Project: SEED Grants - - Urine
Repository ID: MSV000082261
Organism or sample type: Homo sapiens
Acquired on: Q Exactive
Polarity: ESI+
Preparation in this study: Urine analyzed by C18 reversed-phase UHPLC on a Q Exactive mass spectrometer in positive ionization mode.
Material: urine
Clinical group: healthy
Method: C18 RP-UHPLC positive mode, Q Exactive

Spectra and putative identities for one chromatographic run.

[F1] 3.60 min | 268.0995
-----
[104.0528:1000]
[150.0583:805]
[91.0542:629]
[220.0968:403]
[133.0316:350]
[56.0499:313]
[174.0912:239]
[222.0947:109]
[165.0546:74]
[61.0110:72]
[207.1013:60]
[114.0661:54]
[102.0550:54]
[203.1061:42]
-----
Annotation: Level 2: C13H17NO3S | [M+H]+ | CSCCC(NC(=O)Cc1ccccc1)C(=O)O.
Assigned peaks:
- 56.0499 C3H6N+
- 61.0110 C2H5S+
- 91.0542 C7H7+ benzyl/tropylium
- 102.0550 C4H8NO2+
- 104.0528 C4H10NS+
- 133.0316 C5H9O2S+ (*C(CCSC)C(=O)O)
- 150.0583 C5H12NO2S+ (*NC(CCSC)C(=O)O)
- 174.0912 C11H12NO+ loss of C2H6O2S
- 220.0968 C12H14NO3+ loss of CH4S
- 222.0947 C12H16NOS+ loss of CH2O2

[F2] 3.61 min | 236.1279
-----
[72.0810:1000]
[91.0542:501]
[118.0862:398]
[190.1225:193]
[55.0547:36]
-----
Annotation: Level 2: C13H17NO3 | [M+H]+ | C(C(=O)NC(C(=O)O)C(C)C)c1ccccc1.
Assigned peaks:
- 55.0547 C4H7+
- 72.0810 C4H10N+ valine immonium
- 91.0542 C7H7+ benzyl/tropylium
- 118.0862 C5H12NO2+ (*NC(C(=O)O)C(C)C)
- 190.1225 C12H16NO+ loss of CH2O2

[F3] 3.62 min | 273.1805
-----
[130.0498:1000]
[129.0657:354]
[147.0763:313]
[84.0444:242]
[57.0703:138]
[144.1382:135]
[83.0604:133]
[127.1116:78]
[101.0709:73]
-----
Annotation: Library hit: CCCCCCCC(=O)NC(CCC(N)=O)C(=O)O; C13H24N2O4; [M+H]+.
Assigned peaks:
- 57.0703 C4H9+ (*CCCC)
- 83.0604 C4H7N2+
- 84.0444 C4H6NO+
- 101.0709 C4H9N2O+
- 127.1116 C8H15O+ (*C(=O)CCCCCCC)
- 129.0657 C5H9N2O2+
- 130.0498 C5H8NO3+ (*C(CCC(N)=O)C(=O)O)
- 144.1382 C8H18NO+ (*NC(=O)CCCCCCC)
- 147.0763 C5H11N2O3+ (*NC(CCC(N)=O)C(=O)O)

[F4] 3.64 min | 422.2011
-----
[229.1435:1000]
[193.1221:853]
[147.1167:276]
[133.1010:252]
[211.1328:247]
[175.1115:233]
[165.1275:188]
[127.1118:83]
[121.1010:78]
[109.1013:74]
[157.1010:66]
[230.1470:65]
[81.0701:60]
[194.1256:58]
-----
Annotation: Ion C18H32NO10+, likely [M+NH4]+ of C18H28O10; structure open. (p = 0.98).
Assigned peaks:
- 81.0701 C6H9+
- 109.1013 C8H13+
- 121.1010 C9H13+
- 127.1118 C8H15O+
- 133.1010 C10H13+
- 147.1167 C11H15+
- 157.1010 C12H13+
- 165.1275 C11H17O+
- 175.1115 C12H15O+
- 193.1221 C12H17O2+
- 211.1328 C12H19O3+
- 229.1435 C12H21O4+

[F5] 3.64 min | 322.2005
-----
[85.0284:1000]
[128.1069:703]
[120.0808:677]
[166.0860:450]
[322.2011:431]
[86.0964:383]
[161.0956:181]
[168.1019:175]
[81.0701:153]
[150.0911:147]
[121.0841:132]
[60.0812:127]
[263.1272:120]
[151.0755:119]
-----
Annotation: Ion formula C18H28NO4+; adduct and structure open. (p = 0.98).
Assigned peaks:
- 60.0812 C3H10N+
- 81.0701 C6H9+
- 85.0284 C4H5O2+
- 86.0964 C5H12N+
- 120.0808 C8H10N+
- 128.1069 C7H14NO+
- 150.0911 C9H12NO+
- 151.0755 C9H11O2+
- 161.0956 C11H13O+
- 166.0860 C9H12NO2+
- 168.1019 C9H14NO2+
- 263.1272 C15H19O4+ loss of C3H9N
- 322.2011 precursor

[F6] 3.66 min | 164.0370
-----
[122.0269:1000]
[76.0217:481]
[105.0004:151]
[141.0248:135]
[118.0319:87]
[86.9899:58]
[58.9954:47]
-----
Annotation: Putatively N-acetyl-l-cysteine (C5H9NO3S, [M+H]+): C(S)C(NC(C)=O)C(=O)O. Class: Organic acids and derivatives / Carboxylic acids and derivatives.
Assigned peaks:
- 58.9954 C2H3S+
- 76.0217 C2H6NS+ loss of C3H4O3
- 86.9899 C3H3OS+ loss of C2H7NO2
- 105.0004 C3H5O2S+ loss of C2H5NO
- 118.0319 C4H8NOS+ loss of CH2O2
- 122.0269 C3H8NO2S+ loss of C2H2O

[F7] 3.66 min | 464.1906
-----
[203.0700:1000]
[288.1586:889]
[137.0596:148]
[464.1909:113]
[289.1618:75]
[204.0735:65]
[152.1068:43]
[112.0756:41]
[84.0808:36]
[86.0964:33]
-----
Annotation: Ion C23H30NO9+, likely [M+H]+ of C23H29NO9; structure open. Likely class: Organooxygen compounds. (p = 0.99).
Assigned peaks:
- 112.0756 C6H10NO+
- 137.0596 C8H9O2+
- 152.1068 C9H14NO+
- 203.0700 C12H11O3+
- 288.1586 C17H22NO3+
- 464.1909 precursor
Candidates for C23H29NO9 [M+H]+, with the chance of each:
- COc1cc(C=CC=CC(=O)N2CCCCC2)ccc1OC1OC(C(=O)O)C(O)C(O)C1O (in silico) (0.21)
- COc1ccc(C=CC=CC(=O)N2CCCCC2)cc1OC1OC(C(=O)O)C(O)C(O)C1O (in silico) (0.03)
- none of these (0.76)

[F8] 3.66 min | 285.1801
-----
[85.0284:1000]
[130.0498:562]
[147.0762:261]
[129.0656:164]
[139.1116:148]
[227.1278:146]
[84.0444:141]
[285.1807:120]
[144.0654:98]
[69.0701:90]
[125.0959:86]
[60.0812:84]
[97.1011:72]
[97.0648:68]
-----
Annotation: Ion formula C14H25N2O4+; adduct and structure open. (p = 0.95).
Assigned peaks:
- 60.0812 C3H10N+
- 69.0701 C5H9+
- 84.0444 C4H6NO+
- 85.0284 C4H5O2+
- 97.0648 C6H9O+
- 97.1011 C7H13+
- 125.0959 C8H13O+
- 129.0656 C5H9N2O2+
- 130.0498 C5H8NO3+
- 139.1116 C9H15O+
- 144.0654 C6H10NO3+
- 147.0762 C5H11N2O3+
- 227.1278 C12H19O4+ loss of C2H6N2
- 285.1807 precursor

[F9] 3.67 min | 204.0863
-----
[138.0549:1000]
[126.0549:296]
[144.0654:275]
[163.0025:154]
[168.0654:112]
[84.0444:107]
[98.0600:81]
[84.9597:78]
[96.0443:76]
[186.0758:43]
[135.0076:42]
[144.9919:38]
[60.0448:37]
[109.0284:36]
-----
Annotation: Ion formula C8H14NO5+; adduct and structure open. Likely class: Organooxygen compounds. (p = 1.00).
Assigned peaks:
- 84.0444 C4H6NO+
- 96.0443 C5H6NO+
- 98.0600 C5H8NO+
- 126.0549 C6H8NO2+ loss of C2H6O3
- 138.0549 C7H8NO2+ loss of CH6O3
- 144.0654 C6H10NO3+ loss of C2H4O2
- 168.0654 C8H10NO3+ loss of 2 H2O
- 186.0758 C8H12NO4+ loss of H2O

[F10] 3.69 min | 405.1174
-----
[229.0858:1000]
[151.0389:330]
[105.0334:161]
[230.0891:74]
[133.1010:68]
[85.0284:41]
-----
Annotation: Ion C20H21O9+, likely [M+H]+ of C20H20O9; structure open. (p = 0.99).
Assigned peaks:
- 85.0284 C4H5O2+
- 105.0334 C7H5O+
- 133.1010 C10H13+
- 151.0389 C8H7O3+
- 229.0858 C14H13O3+
Candidates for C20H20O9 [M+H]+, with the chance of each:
- COc1ccc(C(=O)c2ccccc2)c(OC2OC(C(=O)O)C(O)C(O)C2O)c1 (in silico) (0.20)
- none of these (0.80)

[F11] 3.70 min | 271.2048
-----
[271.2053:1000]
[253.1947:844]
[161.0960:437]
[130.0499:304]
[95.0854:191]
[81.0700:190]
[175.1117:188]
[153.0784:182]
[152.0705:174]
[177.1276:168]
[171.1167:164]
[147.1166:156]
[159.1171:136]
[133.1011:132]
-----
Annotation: Ion formula C19H27O+; adduct and structure open. Likely class: Steroids and steroid derivatives. (p = 0.98).
Assigned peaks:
- 81.0700 C6H9+
- 95.0854 C7H11+
- 133.1011 C10H13+
- 147.1166 C11H15+
- 159.1171 C12H15+
- 161.0960 C11H13O+
- 171.1167 C13H15+
- 175.1117 C12H15O+ loss of C7H12
- 177.1276 C12H17O+ loss of C7H10
- 253.1947 C19H25+ loss of H2O
- 271.2053 precursor
Candidates, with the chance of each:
- CC12CCC3C(=CC=C4CCCCC43C)C1CCC2=O as [M+H]+ (0.30)
- CC12CCC3C(C(O)C=C4CCCCC43C)C1CCC2=O as [M+H-H2O]+ (0.11)
- Dehydroepiandrosterone, CC12CCC3C(CC=C4CC(O)CCC43C)C1CCC2=O as [M+H-H2O]+ (0.08)
- CC12CCC3C(CC(O)C4=CCCCC43C)C1CCC2=O as [M+H-H2O]+ (0.03)
- none of these (0.48)

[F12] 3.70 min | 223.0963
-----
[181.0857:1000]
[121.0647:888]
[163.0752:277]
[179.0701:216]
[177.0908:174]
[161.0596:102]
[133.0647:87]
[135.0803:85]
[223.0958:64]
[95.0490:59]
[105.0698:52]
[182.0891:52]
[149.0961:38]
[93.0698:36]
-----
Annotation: Ion formula C12H15O4+; adduct and structure open. (p = 1.00).
Assigned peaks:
- 95.0490 C6H7O+
- 105.0698 C8H9+
- 121.0647 C8H9O+
- 133.0647 C9H9O+ loss of C3H6O3
- 135.0803 C9H11O+ loss of C3H4O3
- 161.0596 C10H9O2+ loss of C2H6O2
- 163.0752 C10H11O2+ loss of C2H4O2
- 177.0908 C11H13O2+ loss of CH2O2
- 179.0701 C10H11O3+ loss of C2H4O
- 181.0857 C10H13O3+ loss of C2H2O
- 223.0958 precursor

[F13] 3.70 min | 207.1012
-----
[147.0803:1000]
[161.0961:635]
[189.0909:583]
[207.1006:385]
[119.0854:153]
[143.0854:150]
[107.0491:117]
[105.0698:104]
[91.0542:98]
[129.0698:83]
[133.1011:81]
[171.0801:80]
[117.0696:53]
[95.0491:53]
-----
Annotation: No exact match. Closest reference: 7,8-dihydroxy-3,5,7-trimethyl-8H-isochromen-6-one, CC1=CC2=C(C)C(=O)C(C)(O)C(O)C2=CO1 ([M+H]+ 223.0965), shifted by -15.9949 (-O). 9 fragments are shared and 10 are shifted. Likely C12H14O3, observed as [M+H]+. Treat the relationship as a lead only.
Assigned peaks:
- 91.0542 C7H7+
- 95.0491 C6H7O+
- 105.0698 C8H9+
- 107.0491 C7H7O+
- 117.0696 C9H9+ loss of C3H6O3
- 119.0854 C9H11+ loss of C3H4O3
- 129.0698 C10H9+ loss of C2H6O3
- 133.1011 C10H13+ loss of C2H2O3
- 143.0854 C11H11+ loss of CH2O2 + H2O
- 147.0803 C10H11O+ loss of C2H4O2
- 161.0961 C11H13O+ loss of CH2O2
- 189.0909 C12H13O2+ loss of H2O
- 207.1006 precursor

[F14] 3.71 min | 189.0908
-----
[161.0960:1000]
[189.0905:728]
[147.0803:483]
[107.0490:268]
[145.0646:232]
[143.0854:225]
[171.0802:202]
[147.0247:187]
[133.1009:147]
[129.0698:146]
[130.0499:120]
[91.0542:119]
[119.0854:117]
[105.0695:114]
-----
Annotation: Ion formula C12H13O2+; adduct and structure open. (p = 1.00).
Assigned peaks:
- 91.0542 C7H7+ loss of C5H6O2
- 105.0695 C8H9+ loss of C4H4O2
- 107.0490 C7H7O+ loss of C5H6O
- 119.0854 C9H11+ loss of C3H2O2
- 129.0698 C10H9+ loss of C2H4O2
- 133.1009 C10H13+ loss of C2O2
- 143.0854 C11H11+ loss of CH2O2
- 145.0646 C10H9O+ loss of C2H4O
- 147.0803 C10H11O+ loss of C2H2O
- 161.0960 C11H13O+ loss of CO
- 171.0802 C12H11O+ loss of H2O
- 189.0905 precursor

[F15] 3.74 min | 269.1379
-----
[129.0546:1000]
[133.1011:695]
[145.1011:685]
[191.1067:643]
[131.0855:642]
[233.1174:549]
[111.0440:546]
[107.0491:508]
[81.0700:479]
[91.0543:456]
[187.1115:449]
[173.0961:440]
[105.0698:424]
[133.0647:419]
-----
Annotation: Ion C14H21O5+, likely [M+H]+ of C14H20O5; structure open. (p = 0.80).
Assigned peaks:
- 81.0700 C6H9+
- 91.0543 C7H7+
- 105.0698 C8H9+
- 107.0491 C7H7O+
- 111.0440 C6H7O2+
- 129.0546 C6H9O3+
- 131.0855 C10H11+
- 133.0647 C9H9O+
- 133.1011 C10H13+
- 145.1011 C11H13+
- 173.0961 C12H13O+ loss of C2H8O4
- 187.1115 C13H15O+ loss of CH6O4
- 191.1067 C12H15O2+ loss of C2H6O3
- 233.1174 C14H17O3+ loss of 2 H2O

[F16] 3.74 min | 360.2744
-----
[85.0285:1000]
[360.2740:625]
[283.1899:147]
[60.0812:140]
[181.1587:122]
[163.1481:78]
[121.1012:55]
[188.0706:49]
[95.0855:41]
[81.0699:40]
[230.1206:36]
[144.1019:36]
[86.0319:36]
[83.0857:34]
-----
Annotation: Level 3: CAR 12:0;O | C19H37NO5 | [M+H]+. The places of the oxygens and of any double bond are not determined.
Assigned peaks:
- 60.0812 C3H10N+
- 85.0285 C4H5O2+
- 95.0855 C7H11+
- 121.1012 C9H13+
- 163.1481 C12H19+
- 181.1587 C12H21O+
- 283.1899 C16H27O4+ loss of C3H11NO
- 360.2740 precursor

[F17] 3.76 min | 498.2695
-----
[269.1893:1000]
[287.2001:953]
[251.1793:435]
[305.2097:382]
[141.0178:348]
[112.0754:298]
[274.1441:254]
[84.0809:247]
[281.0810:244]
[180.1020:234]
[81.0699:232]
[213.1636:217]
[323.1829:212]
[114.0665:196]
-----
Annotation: Ion formula C25H40NO9+; adduct and structure open. Likely class: Steroids and steroid derivatives. (p = 0.93).
Assigned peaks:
- 81.0699 C6H9+
- 141.0178 C6H5O4+
- 180.1020 C10H14NO2+
- 213.1636 C16H21+
- 251.1793 C19H23+
- 269.1893 C19H25O+
- 274.1441 C16H20NO3+
- 287.2001 C19H27O2+
- 305.2097 C19H29O3+

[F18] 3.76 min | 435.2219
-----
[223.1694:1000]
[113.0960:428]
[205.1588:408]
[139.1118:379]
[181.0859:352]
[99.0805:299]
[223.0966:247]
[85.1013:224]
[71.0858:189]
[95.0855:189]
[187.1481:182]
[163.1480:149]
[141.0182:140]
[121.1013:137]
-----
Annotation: Ion C20H35O10+, likely [M+H]+ of C20H34O10; structure open. Likely class: Fatty Acyls. (p = 0.90).
Assigned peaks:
- 71.0858 C5H11+
- 85.1013 C6H13+
- 95.0855 C7H11+
- 99.0805 C6H11O+
- 113.0960 C7H13O+
- 121.1013 C9H13+
- 139.1118 C9H15O+
- 141.0182 C6H5O4+
- 163.1480 C12H19+
- 181.0859 C10H13O3+
- 187.1481 C14H19+
- 205.1588 C14H21O+
- 223.0966 C12H15O4+
- 223.1694 C14H23O2+

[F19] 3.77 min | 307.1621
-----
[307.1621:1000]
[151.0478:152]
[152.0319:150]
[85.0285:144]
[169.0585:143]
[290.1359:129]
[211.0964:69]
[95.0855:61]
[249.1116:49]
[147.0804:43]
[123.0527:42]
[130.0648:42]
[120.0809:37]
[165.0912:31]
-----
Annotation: Ion C14H24N2NaO4+, likely [M+Na]+ of C14H24N2O4; structure open. Likely class: Carboxylic acids and derivatives. (p = 0.97).
Assigned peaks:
- 85.0285 C4H5O2+
- 95.0855 C7H11+
- 120.0809 C8H10N+
- 123.0527 C4H8N2NaO+
- 130.0648 C9H8N+
- 147.0804 C10H11O+
- 151.0478 C5H8N2NaO2+
- 152.0319 C5H7NNaO3+
- 165.0912 C10H13O2+
- 169.0585 C5H10N2NaO3+
- 211.0964 C11H15O4+ loss of C3H9N2Na
- 290.1359 C14H21NNaO4+ loss of NH3
- 307.1621 precursor

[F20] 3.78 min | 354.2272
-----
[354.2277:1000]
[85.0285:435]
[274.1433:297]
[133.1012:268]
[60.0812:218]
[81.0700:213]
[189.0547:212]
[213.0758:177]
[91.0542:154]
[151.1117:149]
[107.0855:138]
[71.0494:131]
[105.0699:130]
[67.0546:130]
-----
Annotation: Fragments are those of a acylcarnitine. Mass fits CAR 12:3;O, C19H31NO5, as [M+H]+.
Assigned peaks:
- 60.0812 C3H10N+
- 67.0546 C5H7+
- 71.0494 C4H7O+
- 81.0700 C6H9+
- 85.0285 C4H5O2+
- 91.0542 C7H7+
- 105.0699 C8H9+
- 107.0855 C8H11+
- 133.1012 C10H13+
- 151.1117 C10H15O+
- 189.0547 C11H9O3+
- 213.0758 C10H13O5+
- 274.1433 C16H20NO3+ loss of C3H12O2
- 354.2277 precursor

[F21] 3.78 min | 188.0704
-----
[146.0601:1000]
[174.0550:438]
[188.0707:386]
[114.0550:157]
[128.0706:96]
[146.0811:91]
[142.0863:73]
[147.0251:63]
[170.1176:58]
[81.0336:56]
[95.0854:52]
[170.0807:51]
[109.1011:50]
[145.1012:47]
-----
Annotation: Ion formula C11H10NO2+; adduct and structure open. May be an in-source fragment. (p = 1.00).
Assigned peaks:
- 81.0336 C5H5O+
- 146.0601 C9H8NO+ loss of C2H2O
- 174.0550 C10H8NO2+ loss of CH2
- 188.0707 precursor

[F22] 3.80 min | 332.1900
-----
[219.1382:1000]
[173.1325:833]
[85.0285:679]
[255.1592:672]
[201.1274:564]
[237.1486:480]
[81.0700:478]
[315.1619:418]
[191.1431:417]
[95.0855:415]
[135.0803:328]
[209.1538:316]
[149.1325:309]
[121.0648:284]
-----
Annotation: Ion formula C16H30NO4S+; adduct and structure open. (p = 0.90).
Assigned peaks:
- 81.0700 C6H9+
- 85.0285 C4H5O2+
- 95.0855 C7H11+
- 121.0648 C8H9O+
- 135.0803 C9H11O+
- 149.1325 C11H17+
- 173.1325 C13H17+
- 191.1431 C13H19O+
- 201.1274 C14H17O+
- 209.1538 C13H21O2+
- 219.1382 C14H19O2+
- 237.1486 C14H21O3+ loss of C2H9NOS
- 255.1592 C14H23O4+ loss of C2H7NS
- 315.1619 C16H27O4S+ loss of NH3

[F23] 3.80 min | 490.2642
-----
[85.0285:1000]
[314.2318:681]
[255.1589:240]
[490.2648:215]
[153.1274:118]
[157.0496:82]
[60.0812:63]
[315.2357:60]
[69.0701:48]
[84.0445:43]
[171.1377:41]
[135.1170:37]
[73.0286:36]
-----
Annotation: Ion formula C23H40NO10+; adduct and structure open. Likely class: Fatty Acyls. (p = 0.94).
Assigned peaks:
- 60.0812 C3H10N+
- 69.0701 C5H9+
- 84.0445 C4H6NO+
- 85.0285 C4H5O2+
- 153.1274 C10H17O+
- 157.0496 C7H9O4+
- 171.1377 C10H19O2+
- 255.1589 C14H23O4+
- 314.2318 C17H32NO4+
- 490.2648 precursor

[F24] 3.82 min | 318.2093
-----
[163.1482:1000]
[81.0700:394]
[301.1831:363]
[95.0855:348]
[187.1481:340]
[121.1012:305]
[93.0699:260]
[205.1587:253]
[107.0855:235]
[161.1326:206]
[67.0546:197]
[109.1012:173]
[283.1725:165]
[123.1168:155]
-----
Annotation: Ion C16H32NO3S+, likely [M+NH4]+ of C16H28O3S; structure open. (p = 0.83).
Assigned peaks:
- 67.0546 C5H7+
- 81.0700 C6H9+
- 93.0699 C7H9+
- 95.0855 C7H11+
- 107.0855 C8H11+
- 109.1012 C8H13+
- 121.1012 C9H13+
- 123.1168 C9H15+
- 161.1326 C12H17+
- 163.1482 C12H19+
- 187.1481 C14H19+
- 205.1587 C14H21O+
- 283.1725 C16H27O2S+ loss of H2O + NH3
- 301.1831 C16H29O3S+ loss of NH3

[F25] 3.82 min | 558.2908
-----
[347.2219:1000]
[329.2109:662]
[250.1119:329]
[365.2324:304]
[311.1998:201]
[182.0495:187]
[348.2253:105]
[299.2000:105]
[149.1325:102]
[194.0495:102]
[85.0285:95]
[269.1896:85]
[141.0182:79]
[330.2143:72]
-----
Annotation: Ion C27H44NO11+, likely [M+NH4]+ of C27H40O11; structure open. Likely class: Steroids and steroid derivatives. (p = 0.98).
Assigned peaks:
- 85.0285 C4H5O2+
- 141.0182 C6H5O4+
- 149.1325 C11H17+
- 269.1896 C19H25O+
- 299.2000 C20H27O2+
- 329.2109 C21H29O3+
- 347.2219 C21H31O4+
- 365.2324 C21H33O5+
Candidates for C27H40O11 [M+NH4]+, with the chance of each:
- CC12CCC(OC3OC(C(=O)O)C(O)C(O)C3O)CC1CCC1C2C(=O)CC2(C)C1CCC2(O)C(=O)CO (0.30)
- CC12CCC(O)CC1CCC1C2C(=O)CC2(C)C1CCC2(O)C(=O)COC1OC(C(=O)O)C(O)C(O)C1O (0.19)
- none of these (0.51)

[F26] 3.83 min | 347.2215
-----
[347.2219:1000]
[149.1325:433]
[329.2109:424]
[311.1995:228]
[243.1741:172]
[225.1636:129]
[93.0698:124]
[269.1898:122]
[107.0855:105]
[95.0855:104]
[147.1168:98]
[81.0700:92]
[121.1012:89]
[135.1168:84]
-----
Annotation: Ion formula C21H31O4+; adduct and structure open. Likely class: Steroids and steroid derivatives. (p = 1.00).
Assigned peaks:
- 81.0700 C6H9+
- 93.0698 C7H9+
- 95.0855 C7H11+
- 107.0855 C8H11+
- 121.1012 C9H13+
- 135.1168 C10H15+
- 147.1168 C11H15+
- 149.1325 C11H17+
- 225.1636 C17H21+
- 243.1741 C17H23O+
- 269.1898 C19H25O+ loss of C2H6O3
- 311.1995 C21H27O2+ loss of 2 H2O
- 329.2109 C21H29O3+ loss of H2O
- 347.2219 precursor

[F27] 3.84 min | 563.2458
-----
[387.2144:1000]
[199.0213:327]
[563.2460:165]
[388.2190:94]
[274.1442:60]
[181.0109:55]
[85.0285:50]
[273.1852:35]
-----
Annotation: Ion C27H40NaO11+, likely [M+Na]+ of C27H40O11; structure open. (p = 0.98).
Assigned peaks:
- 85.0285 C4H5O2+
- 181.0109 C6H6NaO5+
- 199.0213 C6H8NaO6+
- 387.2144 C21H32NaO5+
- 563.2460 precursor
Candidates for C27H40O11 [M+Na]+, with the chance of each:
- Tetrahydroaldosterone-3-glucuronide, CC12CCC(OC3OC(C(=O)O)C(O)C(O)C3O)CC1CCC1C2C2CC3(C(O)O2)C(C(=O)CO)CCC13 (0.16)
- CC12CCC(O)CC1CCC1C2C(=O)CC2(C)C1CCC2(O)C(=O)COC1OC(C(=O)O)C(O)C(O)C1O (0.12)
- none of these (0.72)

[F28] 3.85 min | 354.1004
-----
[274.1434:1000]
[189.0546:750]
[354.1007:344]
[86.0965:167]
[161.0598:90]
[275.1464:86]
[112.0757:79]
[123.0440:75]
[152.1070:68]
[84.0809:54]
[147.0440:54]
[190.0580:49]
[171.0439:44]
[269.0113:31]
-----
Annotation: Ion C16H20NO6S+, likely [M+H]+ of C16H19NO6S; structure open. (p = 0.99).
Assigned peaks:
- 84.0809 C5H10N+
- 86.0965 C5H12N+
- 112.0757 C6H10NO+
- 123.0440 C7H7O2+
- 147.0440 C9H7O2+
- 152.1070 C9H14NO+
- 161.0598 C10H9O2+
- 171.0439 C11H7O2+
- 189.0546 C11H9O3+
- 274.1434 C16H20NO3+ loss of SO3
- 354.1007 precursor
Candidates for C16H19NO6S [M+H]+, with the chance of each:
- O=C(C=CC=Cc1ccc(O)c(OS(=O)(=O)O)c1)N1CCCCC1 (in silico) (0.08)
- O=C(C=CC=Cc1ccc(OS(=O)(=O)O)c(O)c1)N1CCCCC1 (in silico) (0.07)
- none of these (0.85)

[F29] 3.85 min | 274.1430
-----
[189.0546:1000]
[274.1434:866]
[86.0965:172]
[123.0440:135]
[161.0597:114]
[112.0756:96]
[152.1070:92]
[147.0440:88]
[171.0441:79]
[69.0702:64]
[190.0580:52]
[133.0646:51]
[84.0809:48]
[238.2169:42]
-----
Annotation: Ion formula C16H20NO3+; adduct and structure open. Likely class: Piperidines. (p = 1.00).
Assigned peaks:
- 69.0702 C5H9+
- 84.0809 C5H10N+
- 86.0965 C5H12N+
- 112.0756 C6H10NO+
- 123.0440 C7H7O2+
- 133.0646 C9H9O+
- 147.0440 C9H7O2+
- 152.1070 C9H14NO+
- 161.0597 C10H9O2+
- 171.0441 C11H7O2+
- 189.0546 C11H9O3+ loss of C5H11N
- 274.1434 precursor

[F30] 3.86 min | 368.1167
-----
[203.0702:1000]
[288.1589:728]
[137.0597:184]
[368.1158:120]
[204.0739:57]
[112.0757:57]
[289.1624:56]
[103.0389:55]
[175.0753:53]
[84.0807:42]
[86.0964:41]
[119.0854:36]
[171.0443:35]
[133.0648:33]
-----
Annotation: Ion C17H22NO6S+, likely [M+H]+ of C17H21NO6S; structure open. (p = 0.99).
Assigned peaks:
- 84.0807 C5H10N+
- 86.0964 C5H12N+
- 103.0389 C4H7O3+
- 112.0757 C6H10NO+
- 137.0597 C8H9O2+
- 175.0753 C11H11O2+
- 203.0702 C12H11O3+
- 288.1589 C17H22NO3+ loss of SO3
- 368.1158 precursor
Candidates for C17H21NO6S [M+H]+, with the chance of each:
- COc1cc(C=CC=CC(=O)N2CCCCC2)ccc1OS(=O)(=O)O (in silico) (0.21)
- none of these (0.79)
